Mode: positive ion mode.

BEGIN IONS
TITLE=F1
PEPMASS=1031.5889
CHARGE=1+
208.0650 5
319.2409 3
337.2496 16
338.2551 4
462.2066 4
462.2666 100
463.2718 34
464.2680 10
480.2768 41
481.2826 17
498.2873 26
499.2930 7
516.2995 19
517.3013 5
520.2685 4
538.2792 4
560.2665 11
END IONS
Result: Ion formula C52H91N2O14S2+; adduct and structure open. tR 542 s.
Fragment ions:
m/z 208.0650 C7H14NO4S+
m/z 337.2496 C19H33N2O3+

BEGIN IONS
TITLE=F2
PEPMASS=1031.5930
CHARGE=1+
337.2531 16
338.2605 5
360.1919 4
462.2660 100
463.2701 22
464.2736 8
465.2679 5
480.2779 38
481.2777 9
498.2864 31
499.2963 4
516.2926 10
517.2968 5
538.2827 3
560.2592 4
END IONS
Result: Ion formula C52H91N2O14S2+; adduct and structure open. tR 801 s.

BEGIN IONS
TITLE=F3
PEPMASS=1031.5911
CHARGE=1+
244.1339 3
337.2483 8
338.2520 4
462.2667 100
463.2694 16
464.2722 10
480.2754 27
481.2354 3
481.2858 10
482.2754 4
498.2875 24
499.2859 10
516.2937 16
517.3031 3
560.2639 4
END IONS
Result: Ion formula C52H91N2O14S2+; adduct and structure open. tR 803 s.
Fragment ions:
m/z 337.2483 C19H33N2O3+
Chance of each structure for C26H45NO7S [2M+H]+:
Taurocholic acid, CC(CCC(=O)NCCS(=O)(=O)O)C1CCC2C3C(O)CC4CC(O)CCC4(C)C3CC(O)C12C 0.30
CC1CC(O)CC2CC(O)C3C(CC(O)C4(C)C(C(C)CCC(=O)NCCS(=O)(=O)O)CCC34)C12 0.03
not listed 0.67

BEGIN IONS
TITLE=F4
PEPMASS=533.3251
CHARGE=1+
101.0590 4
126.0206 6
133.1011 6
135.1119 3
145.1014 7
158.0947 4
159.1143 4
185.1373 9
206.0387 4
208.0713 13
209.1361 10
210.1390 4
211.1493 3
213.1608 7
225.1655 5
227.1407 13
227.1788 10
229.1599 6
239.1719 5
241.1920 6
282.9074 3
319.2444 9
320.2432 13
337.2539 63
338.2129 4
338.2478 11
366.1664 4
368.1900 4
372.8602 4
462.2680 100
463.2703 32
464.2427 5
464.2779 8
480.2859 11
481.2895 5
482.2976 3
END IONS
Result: [M+NH4]+ of C26H45NO7S: Taurocholic acid, CC(CCC(=O)NCCS(=O)(=O)O)C1CCC2C3C(O)CC4CC(O)CCC4(C)C3CC(O)C12C, or an isomer much like it. Class: Steroids and steroid derivatives. tR 824 s.
Fragment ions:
m/z 133.1011 C10H13+
m/z 145.1014 C11H13+
m/z 185.1373 C11H21S+
m/z 209.1361 C13H21S+
m/z 213.1608 C11H21N2O2+
m/z 225.1655 C17H21+
m/z 227.1407 C11H19N2O3+
m/z 227.1788 C17H23+
m/z 229.1599 C16H21O+
m/z 241.1920 C13H25N2O2+
m/z 338.2478 C23H32NO+
m/z 462.2680 C26H40NO4S+ (H9NO3 lost)
Chance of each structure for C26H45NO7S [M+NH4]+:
Taurocholic acid, CC(CCC(=O)NCCS(=O)(=O)O)C1CCC2C3C(O)CC4CC(O)CCC4(C)C3CC(O)C12C 0.48
CC(CCC(=O)NCCS(=O)(=O)O)C1CCC2C3(O)CCC4CC(O)CCC4(C)C3CC(O)C12C 0.09
CC(CCC(=O)NCCS(=O)(=O)O)C1CCC2C3CC(O)C4CC(O)CCC4(C)C3CC(O)C12C 0.09
CC1CC(O)CC2CC(O)C3C(CC(O)C4(C)C(C(C)CCC(=O)NCCS(=O)(=O)O)CCC34)C12 0.04
not listed 0.30

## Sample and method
Source: Cutibacterium acnes
Mass spectrometer: maXis
This injection: treatment: monoculture; setting: anaerobic culture; strain: KPA171202; material: culture supernatant XAD16 extract; method: C18 reversed phase, ESI positive, maXis Q-TOF; medium: BHI liquid medium
Study: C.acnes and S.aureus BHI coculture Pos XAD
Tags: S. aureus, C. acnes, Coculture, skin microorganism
